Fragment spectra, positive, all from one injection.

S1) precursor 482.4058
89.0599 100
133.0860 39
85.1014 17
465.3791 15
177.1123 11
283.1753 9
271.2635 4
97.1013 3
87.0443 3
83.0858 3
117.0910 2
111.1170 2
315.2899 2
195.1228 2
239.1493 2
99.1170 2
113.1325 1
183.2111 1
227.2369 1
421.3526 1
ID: Likely formula C25H52O7 ([M+NH4]+, ion C25H56NO7+). Class: Organooxygen compounds. RT 6.9 min.
Peaks: 465.3791 C25H53O7+ (loss of NH3) | 283.1753 C12H27O7+ (loss of C13H29N) | 85.1014 C6H13+
Possible structures for C25H52O7 [M+NH4]+ (probability): CCCCCCCCCCCCCOCCOCCOCCOCCOCCOCCO, p=0.30 | CC(C)CCCCCCCCCCOCCOCCOCCOCCOCCOCCO, p=0.09 | other, p=0.61

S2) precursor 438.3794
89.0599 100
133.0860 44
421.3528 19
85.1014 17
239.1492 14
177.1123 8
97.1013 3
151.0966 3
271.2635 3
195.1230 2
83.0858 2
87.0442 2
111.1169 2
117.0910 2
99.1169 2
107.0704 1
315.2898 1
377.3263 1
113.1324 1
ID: Likely formula C23H48O6 ([M+NH4]+, ion C23H52NO6+). Class: Organooxygen compounds. RT 6.9 min.
Peaks: 421.3528 C23H49O6+ (loss of NH3) | 239.1492 C10H23O6+ (loss of C13H29N) | 85.1014 C6H13+
Possible structures for C23H48O6 [M+NH4]+ (probability): 2-[2-[2-[2-(2-tridecoxyethoxy)ethoxy]ethoxy]ethoxy]ethanol, CCCCCCCCCCCCCOCCOCCOCCOCCOCCO, p=0.30 | other, p=0.70

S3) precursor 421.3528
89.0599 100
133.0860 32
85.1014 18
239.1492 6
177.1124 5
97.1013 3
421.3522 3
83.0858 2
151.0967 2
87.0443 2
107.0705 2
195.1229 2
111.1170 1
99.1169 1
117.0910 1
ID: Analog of Laureth-5 (CCCCCCCCCCCCOCCOCCOCCOCCOCCO); mass difference +14.0157, +CH2. 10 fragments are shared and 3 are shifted. So [M+H]+ of C23H48O6. Suggests one more CH2 (methylated form or homolog). The link is tentative. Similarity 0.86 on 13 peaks. May be an in-source fragment of S2. RT 6.9 min.
Peaks: 421.3522 C23H49O6+ (precursor) | 239.1492 C10H23O6+ (loss of C13H26) | 195.1229 C8H19O5+ | 151.0967 C6H15O4+ | 117.0910 C6H13O2+ | 111.1170 C8H15+ | 99.1169 C7H15+ | 97.1013 C7H13+ | 87.0443 C4H7O2+ | 85.1014 C6H13+ | 83.0858 C6H11+

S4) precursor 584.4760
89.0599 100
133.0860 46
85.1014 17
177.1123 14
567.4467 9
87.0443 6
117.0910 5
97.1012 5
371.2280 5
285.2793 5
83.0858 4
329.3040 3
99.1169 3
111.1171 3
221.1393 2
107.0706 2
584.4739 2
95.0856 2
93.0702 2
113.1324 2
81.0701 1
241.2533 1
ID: The ion is C30H66NO9+. Class: Organooxygen compounds. RT 7.0 min.
Peaks: 584.4739 C30H66NO9+ (precursor) | 567.4467 C30H63O9+ (loss of NH3) | 371.2280 C16H35O9+ | 285.2793 C18H37O2+ | 177.1123 C8H17O4+ | 133.0860 C6H13O3+ | 117.0910 C6H13O2+ | 97.1012 C7H13+ | 89.0599 C4H9O2+ | 87.0443 C4H7O2+ | 85.1014 C6H13+ | 83.0858 C6H11+

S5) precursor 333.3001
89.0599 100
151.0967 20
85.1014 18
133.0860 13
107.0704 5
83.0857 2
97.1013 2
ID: The ion is C19H41O4+. Class: Organooxygen compounds. RT 7.0 min.
Peaks: 151.0967 C6H15O4+ (loss of C13H26) | 107.0704 C4H11O3+ | 85.1014 C6H13+

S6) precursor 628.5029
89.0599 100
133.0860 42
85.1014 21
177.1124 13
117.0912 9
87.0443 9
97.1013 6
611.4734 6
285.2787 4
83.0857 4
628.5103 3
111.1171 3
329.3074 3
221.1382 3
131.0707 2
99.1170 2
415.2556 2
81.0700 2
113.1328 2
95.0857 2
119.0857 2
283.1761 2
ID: The ion is C32H70NO10+. Class: Organooxygen compounds. RT 7.0 min.
Peaks: 611.4734 C32H67O10+ (loss of NH3) | 285.2787 C18H37O2+ | 177.1124 C8H17O4+ | 133.0860 C6H13O3+ | 117.0912 C6H13O2+ | 97.1013 C7H13+ | 89.0599 C4H9O2+ | 87.0443 C4H7O2+ | 85.1014 C6H13+

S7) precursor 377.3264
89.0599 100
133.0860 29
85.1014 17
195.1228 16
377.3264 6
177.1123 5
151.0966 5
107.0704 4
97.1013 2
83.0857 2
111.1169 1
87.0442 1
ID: The ion is C21H45O5+. Class: Organooxygen compounds. RT 7.0 min.
Peaks: 377.3264 C21H45O5+ (precursor) | 195.1228 C8H19O5+ (loss of C13H26) | 151.0966 C6H15O4+ | 107.0704 C4H11O3+ | 85.1014 C6H13+

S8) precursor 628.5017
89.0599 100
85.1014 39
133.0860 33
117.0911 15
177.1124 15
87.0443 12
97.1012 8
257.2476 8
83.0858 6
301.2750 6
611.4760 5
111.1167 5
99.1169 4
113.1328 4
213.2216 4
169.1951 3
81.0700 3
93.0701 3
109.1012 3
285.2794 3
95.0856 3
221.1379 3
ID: The ion is C32H70NO10+. Class: Organooxygen compounds. RT 7.0 min.
Peaks: 611.4760 C32H67O10+ (loss of NH3) | 301.2750 C18H37O3+ | 257.2476 C16H33O2+ | 177.1124 C8H17O4+ | 133.0860 C6H13O3+ | 117.0911 C6H13O2+ | 113.1328 C8H17+ | 111.1167 C8H15+ | 99.1169 C7H15+ | 97.1012 C7H13+ | 89.0599 C4H9O2+ | 87.0443 C4H7O2+ | 85.1014 C6H13+ | 83.0858 C6H11+

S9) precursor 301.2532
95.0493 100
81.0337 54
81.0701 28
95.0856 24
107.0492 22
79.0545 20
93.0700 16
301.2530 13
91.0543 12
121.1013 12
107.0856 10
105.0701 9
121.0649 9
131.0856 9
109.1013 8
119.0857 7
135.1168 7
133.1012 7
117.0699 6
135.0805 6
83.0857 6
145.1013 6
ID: The ion is C21H33O+. RT 7.1 min.
Peaks: 301.2530 C21H33O+ (precursor) | 145.1013 C11H13+ (loss of C10H20O) | 135.1168 C10H15+ (loss of C11H18O) | 133.1012 C10H13+ (loss of C11H20O) | 131.0856 C10H11+ (loss of C11H22O) | 121.0649 C8H9O+ (loss of C13H24) | 119.0857 C9H11+ (loss of C12H22O) | 117.0699 C9H9+ (loss of C12H24O) | 109.1013 C8H13+ (loss of C13H20O) | 107.0856 C8H11+ (loss of C13H22O) | 107.0492 C7H7O+ (loss of C14H26) | 105.0701 C8H9+ (loss of C13H24O) | 95.0856 C7H11+ | 95.0493 C6H7O+ | 93.0700 C7H9+ | 91.0543 C7H7+ | 83.0857 C6H11+ | 81.0701 C6H9+ | 81.0337 C5H5O+ | 79.0545 C6H7+

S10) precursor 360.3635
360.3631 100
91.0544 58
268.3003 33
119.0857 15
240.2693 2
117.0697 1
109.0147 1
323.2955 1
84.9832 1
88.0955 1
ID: The ion is C25H46N+. Class: Benzene and substituted derivatives. RT 7.2 min.
Peaks: 360.3631 C25H46N+ (precursor) | 268.3003 C18H38N+ (loss of C7H8) | 119.0857 C9H11+ | 91.0544 C7H7+

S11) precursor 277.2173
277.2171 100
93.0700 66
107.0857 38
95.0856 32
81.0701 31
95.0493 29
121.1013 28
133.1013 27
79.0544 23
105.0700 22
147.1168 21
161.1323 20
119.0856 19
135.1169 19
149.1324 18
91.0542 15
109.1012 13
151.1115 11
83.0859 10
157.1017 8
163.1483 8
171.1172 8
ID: The ion is C18H29O2+. RT 7.3 min.
Peaks: 277.2171 C18H29O2+ (precursor) | 163.1483 C12H19+ (loss of C6H10O2) | 161.1323 C12H17+ (loss of C6H12O2) | 151.1115 C10H15O+ (loss of C8H14O) | 149.1324 C11H17+ (loss of C7H12O2) | 147.1168 C11H15+ (loss of C7H14O2) | 135.1169 C10H15+ (loss of C8H14O2) | 133.1013 C10H13+ (loss of C8H16O2) | 119.0856 C9H11+ (loss of C9H18O2) | 109.1012 C8H13+ (loss of C10H16O2) | 107.0857 C8H11+ (loss of C10H18O2) | 105.0700 C8H9+ (loss of C10H20O2) | 95.0856 C7H11+ (loss of C11H18O2) | 95.0493 C6H7O+ (loss of C12H22O) | 93.0700 C7H9+ (loss of C11H20O2) | 91.0542 C7H7+ (loss of C11H22O2) | 83.0859 C6H11+ (loss of C12H18O2) | 81.0701 C6H9+ (loss of C12H20O2) | 79.0544 C6H7+ (loss of C12H22O2)

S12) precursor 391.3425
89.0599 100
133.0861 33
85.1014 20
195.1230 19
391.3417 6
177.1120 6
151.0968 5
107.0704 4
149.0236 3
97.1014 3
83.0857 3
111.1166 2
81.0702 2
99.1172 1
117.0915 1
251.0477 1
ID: The ion is C22H47O5+. Class: Organooxygen compounds. RT 7.4 min.
Peaks: 391.3417 C22H47O5+ (precursor) | 195.1230 C8H19O5+ (loss of C14H28) | 151.0968 C6H15O4+ | 107.0704 C4H11O3+ | 85.1014 C6H13+

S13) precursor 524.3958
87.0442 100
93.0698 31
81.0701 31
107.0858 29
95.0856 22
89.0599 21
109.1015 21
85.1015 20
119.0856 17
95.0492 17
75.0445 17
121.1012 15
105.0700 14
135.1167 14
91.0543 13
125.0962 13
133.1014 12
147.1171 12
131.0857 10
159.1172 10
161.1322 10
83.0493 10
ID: Best ion formula, uncertain: C30H54NO6+. RT 7.4 min.
Peaks: 161.1322 C12H17+ | 159.1172 C12H15+ | 147.1171 C11H15+ | 135.1167 C10H15+ | 133.1014 C10H13+ | 131.0857 C10H11+ | 119.0856 C9H11+ | 109.1015 C8H13+ | 107.0858 C8H11+ | 105.0700 C8H9+ | 95.0856 C7H11+ | 95.0492 C6H7O+ | 93.0698 C7H9+ | 91.0543 C7H7+ | 87.0442 C4H7O2+ | 85.1015 C6H13+ | 83.0493 C5H7O+ | 81.0701 C6H9+ | 75.0445 C3H7O2+

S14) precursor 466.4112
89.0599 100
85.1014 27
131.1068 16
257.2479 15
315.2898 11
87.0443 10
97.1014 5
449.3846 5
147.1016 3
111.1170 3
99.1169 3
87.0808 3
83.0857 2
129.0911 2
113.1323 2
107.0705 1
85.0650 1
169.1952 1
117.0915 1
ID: Likely formula C25H52O6 ([M+NH4]+, ion C25H56NO6+). Class: Organooxygen compounds. RT 7.5 min.
Peaks: 449.3846 C25H53O6+ (loss of NH3) | 131.1068 C7H15O2+ | 97.1014 C7H13+ | 87.0443 C4H7O2+ | 85.1014 C6H13+
Possible structures for C25H52O6 [M+NH4]+ (probability): CCCCCCCCCCCCOCCOCCOCC(C)OCC(C)OCC(C)O (in silico), p=0.11 | CCCCCCCCCCCCOCC(C)OCC(C)OCC(C)OCCOCCO, p=0.06 | other, p=0.83

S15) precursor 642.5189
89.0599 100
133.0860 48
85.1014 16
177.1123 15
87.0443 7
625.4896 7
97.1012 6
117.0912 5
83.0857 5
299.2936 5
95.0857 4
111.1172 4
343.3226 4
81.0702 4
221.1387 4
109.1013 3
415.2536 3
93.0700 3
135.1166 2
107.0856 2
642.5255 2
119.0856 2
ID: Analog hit: Polidocanol | CCCCCCCCCCCCOCCOCCOCCOCCOCCOCCOCCOCCOCCO | [M+NH4]+ | delta +42.0470 | +C3H6. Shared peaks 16, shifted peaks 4. So [M+NH4]+ of C33H68O10. The scaffold is a hypothesis. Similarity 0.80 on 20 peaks. RT 7.5 min.
Peaks: 625.4896 C33H69O10+ (loss of NH3) | 415.2536 C18H39O10+ | 343.3226 C21H43O3+ | 299.2936 C19H39O2+ | 221.1387 C10H21O5+ | 177.1123 C8H17O4+ | 133.0860 C6H13O3+ | 117.0912 C6H13O2+ | 111.1172 C8H15+ | 97.1012 C7H13+ | 89.0599 C4H9O2+ | 87.0443 C4H7O2+ | 85.1014 C6H13+ | 83.0857 C6H11+

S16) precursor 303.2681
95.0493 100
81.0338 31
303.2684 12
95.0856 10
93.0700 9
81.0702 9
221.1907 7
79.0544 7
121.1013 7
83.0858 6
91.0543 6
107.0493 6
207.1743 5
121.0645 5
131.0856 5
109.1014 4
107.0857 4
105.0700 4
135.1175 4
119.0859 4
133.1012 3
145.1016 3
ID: The ion is C21H35O+. RT 7.6 min.
Peaks: 303.2684 C21H35O+ (precursor) | 221.1907 C15H25O+ (loss of C6H10) | 207.1743 C14H23O+ (loss of C7H12) | 131.0856 C10H11+ (loss of C11H24O) | 121.0645 C8H9O+ (loss of C13H26) | 109.1014 C8H13+ (loss of C13H22O) | 107.0857 C8H11+ (loss of C13H24O) | 107.0493 C7H7O+ (loss of C14H28) | 105.0700 C8H9+ (loss of C13H26O) | 95.0856 C7H11+ | 95.0493 C6H7O+ | 93.0700 C7H9+ | 91.0543 C7H7+ | 83.0858 C6H11+ | 81.0702 C6H9+ | 81.0338 C5H5O+ | 79.0544 C6H7+

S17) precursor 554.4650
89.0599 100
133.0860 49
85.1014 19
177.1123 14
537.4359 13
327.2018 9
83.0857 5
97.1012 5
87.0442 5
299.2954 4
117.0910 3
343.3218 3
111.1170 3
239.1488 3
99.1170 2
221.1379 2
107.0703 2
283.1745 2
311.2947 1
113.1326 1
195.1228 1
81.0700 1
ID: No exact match. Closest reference: Polidocanol, CCCCCCCCCCCCOCCOCCOCCOCCOCCOCCOCCOCCOCCO ([M+NH4]+ 600.4681), shifted by -46.0055 (-CH2O2). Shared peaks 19, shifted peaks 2. That gives C29H60O8 ([M+NH4]+). The link is tentative. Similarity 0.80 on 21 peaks. RT 7.6 min.
Peaks: 537.4359 C29H61O8+ (loss of NH3) | 327.2018 C14H31O8+ | 283.1745 C12H27O7+ | 239.1488 C10H23O6+ | 195.1228 C8H19O5+ | 117.0910 C6H13O2+ | 113.1326 C8H17+ | 111.1170 C8H15+ | 107.0703 C4H11O3+ | 99.1170 C7H15+ | 97.1012 C7H13+ | 87.0442 C4H7O2+ | 85.1014 C6H13+ | 83.0857 C6H11+

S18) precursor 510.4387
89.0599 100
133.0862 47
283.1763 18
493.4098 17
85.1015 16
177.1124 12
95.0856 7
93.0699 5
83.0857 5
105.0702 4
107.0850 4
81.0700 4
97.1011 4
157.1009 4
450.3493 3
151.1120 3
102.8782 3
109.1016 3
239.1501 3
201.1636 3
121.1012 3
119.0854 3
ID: Likely formula C27H56O7 ([M+NH4]+, ion C27H60NO7+). Class: Organooxygen compounds. RT 7.6 min.
Peaks: 493.4098 C27H57O7+ (loss of NH3) | 283.1763 C12H27O7+ | 107.0850 C8H11+ | 105.0702 C8H9+ | 97.1011 C7H13+ | 95.0856 C7H11+ | 93.0699 C7H9+ | 85.1015 C6H13+ | 83.0857 C6H11+ | 81.0700 C6H9+
Possible structures for C27H56O7 [M+NH4]+ (probability): CCCCCCCCCCCCCCCOCCOCCOCCOCCOCCOCCO, p=0.50 | other, p=0.50

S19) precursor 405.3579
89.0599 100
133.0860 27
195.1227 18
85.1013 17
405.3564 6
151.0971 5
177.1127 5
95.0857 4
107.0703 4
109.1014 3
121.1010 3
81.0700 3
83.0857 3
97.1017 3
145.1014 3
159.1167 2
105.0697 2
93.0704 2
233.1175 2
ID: The ion is C23H49O5+. Class: Organooxygen compounds. RT 7.7 min.
Peaks: 405.3564 C23H49O5+ (precursor) | 195.1227 C8H19O5+ | 151.0971 C6H15O4+ | 85.1013 C6H13+

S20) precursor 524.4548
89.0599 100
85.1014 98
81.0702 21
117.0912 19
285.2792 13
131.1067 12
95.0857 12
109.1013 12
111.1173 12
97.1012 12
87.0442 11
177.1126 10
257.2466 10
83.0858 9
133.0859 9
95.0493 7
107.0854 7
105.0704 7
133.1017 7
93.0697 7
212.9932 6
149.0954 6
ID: Likely formula C28H58O7 ([M+NH4]+, ion C28H62NO7+). Class: Organooxygen compounds. RT 7.8 min.
Peaks: 285.2792 C18H37O2+ | 149.0954 C10H13O+ | 133.1017 C10H13+ | 131.1067 C7H15O2+ | 117.0912 C6H13O2+ | 111.1173 C8H15+ | 109.1013 C8H13+ | 107.0854 C8H11+ | 105.0704 C8H9+ | 97.1012 C7H13+ | 95.0857 C7H11+ | 95.0493 C6H7O+ | 93.0697 C7H9+ | 87.0442 C4H7O2+ | 85.1014 C6H13+ | 83.0858 C6H11+ | 81.0702 C6H9+

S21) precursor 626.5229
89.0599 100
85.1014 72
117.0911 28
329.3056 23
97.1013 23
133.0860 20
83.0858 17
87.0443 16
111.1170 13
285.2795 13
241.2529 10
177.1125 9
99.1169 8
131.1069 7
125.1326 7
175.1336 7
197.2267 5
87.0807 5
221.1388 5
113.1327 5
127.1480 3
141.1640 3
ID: Likely formula C33H68O9 ([M+NH4]+, ion C33H72NO9+). Class: Organooxygen compounds. RT 7.9 min.
Peaks: 329.3056 C20H41O3+ | 285.2795 C18H37O2+ | 241.2529 C16H33O+ | 197.2267 C14H29+ | 175.1336 C9H19O3+ | 131.1069 C7H15O2+ | 125.1326 C9H17+ | 117.0911 C6H13O2+ | 113.1327 C8H17+ | 111.1170 C8H15+ | 99.1169 C7H15+ | 97.1013 C7H13+ | 87.0807 C5H11O+ | 87.0443 C4H7O2+ | 85.1014 C6H13+ | 83.0858 C6H11+

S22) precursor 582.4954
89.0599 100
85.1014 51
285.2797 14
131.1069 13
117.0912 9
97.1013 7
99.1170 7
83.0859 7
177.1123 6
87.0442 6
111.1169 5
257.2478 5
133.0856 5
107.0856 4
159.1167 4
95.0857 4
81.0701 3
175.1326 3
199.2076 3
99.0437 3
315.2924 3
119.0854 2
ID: Likely formula C31H64O8 ([M+NH4]+, ion C31H68NO8+). Class: Organooxygen compounds. RT 8.0 min.
Peaks: 285.2797 C18H37O2+ | 257.2478 C16H33O2+ | 131.1069 C7H15O2+ | 117.0912 C6H13O2+ | 111.1169 C8H15+ | 107.0856 C8H11+ | 99.1170 C7H15+ | 97.1013 C7H13+ | 87.0442 C4H7O2+ | 85.1014 C6H13+ | 83.0859 C6H11+

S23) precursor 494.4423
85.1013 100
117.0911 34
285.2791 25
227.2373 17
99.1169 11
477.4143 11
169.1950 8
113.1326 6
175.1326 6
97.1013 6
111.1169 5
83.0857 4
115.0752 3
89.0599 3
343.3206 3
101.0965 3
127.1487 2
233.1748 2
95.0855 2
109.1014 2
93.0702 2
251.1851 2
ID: Likely formula C27H56O6 ([M+NH4]+, ion C27H60NO6+). Class: Organooxygen compounds. RT 8.2 min.
Peaks: 477.4143 C27H57O6+ (loss of NH3) | 227.2373 C15H31O+ | 175.1326 C9H19O3+ | 169.1950 C12H25+ | 117.0911 C6H13O2+ | 113.1326 C8H17+ | 111.1169 C8H15+ | 99.1169 C7H15+ | 97.1013 C7H13+ | 85.1013 C6H13+
Possible structures for C27H56O6 [M+NH4]+ (probability): CCCCCCCCCCCCOCC(C)OCC(C)OCC(C)OCC(C)OCC(C)O (in silico), p=0.20 | CCCCCCCCCCCCOC(C)COC(C)COC(C)COC(C)COC(C)CO, p=0.07 | other, p=0.73

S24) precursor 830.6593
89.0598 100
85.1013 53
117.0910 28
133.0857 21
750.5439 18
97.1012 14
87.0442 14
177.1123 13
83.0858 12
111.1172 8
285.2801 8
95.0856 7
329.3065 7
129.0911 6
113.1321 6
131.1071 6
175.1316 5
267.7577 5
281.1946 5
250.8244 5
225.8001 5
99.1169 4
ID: Likely formula C43H88O13 ([M+NH4]+, ion C43H92NO13+). Class: Organooxygen compounds. RT 8.2 min.
Peaks: 329.3065 C20H41O3+ | 285.2801 C18H37O2+ | 177.1123 C8H17O4+ | 133.0857 C6H13O3+ | 131.1071 C7H15O2+ | 129.0911 C7H13O2+ | 117.0910 C6H13O2+ | 113.1321 C8H17+ | 111.1172 C8H15+ | 99.1169 C7H15+ | 97.1012 C7H13+ | 95.0856 C7H11+ | 89.0598 C4H9O2+ | 87.0442 C4H7O2+ | 85.1013 C6H13+ | 83.0858 C6H11+

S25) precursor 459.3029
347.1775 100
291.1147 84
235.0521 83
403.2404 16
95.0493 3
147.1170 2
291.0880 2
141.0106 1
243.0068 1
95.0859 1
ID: Likely formula C28H43O3P ([M+H]+, ion C28H44O3P+). Class: Benzene and substituted derivatives. RT 8.5 min.
Peaks: 403.2404 C24H36O3P+ (loss of C4H8) | 347.1775 C20H28O3P+ (loss of C8H16) | 291.1147 C16H20O3P+ (loss of C12H24) | 235.0521 C12H12O3P+
Possible structures for C28H43O3P [M+H]+ (probability): bis(2,4-ditert-butylphenyl) hydrogen phosphite, CC(C)(C)c1ccc(OP(O)Oc2ccc(C(C)(C)C)cc2C(C)(C)C)c(C(C)(C)C)c1, p=0.49 | bis(3,5-ditert-butylphenyl) hydrogen phosphite, CC(C)(C)c1cc(OP(O)Oc2cc(C(C)(C)C)cc(C(C)(C)C)c2)cc(C(C)(C)C)c1, p=0.03 | bis(3,4-ditert-butylphenyl) hydrogen phosphite, CC(C)(C)c1ccc(OP(O)Oc2ccc(C(C)(C)C)c(C(C)(C)C)c2)cc1C(C)(C)C, p=0.03 | other, p=0.45

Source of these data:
Study organism: Homo sapiens
Acquired on: Q Exactive
Preparation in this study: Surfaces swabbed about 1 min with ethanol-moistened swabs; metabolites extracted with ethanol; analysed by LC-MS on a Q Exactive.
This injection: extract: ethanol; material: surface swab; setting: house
Study: Homechem LCMS data
Keywords: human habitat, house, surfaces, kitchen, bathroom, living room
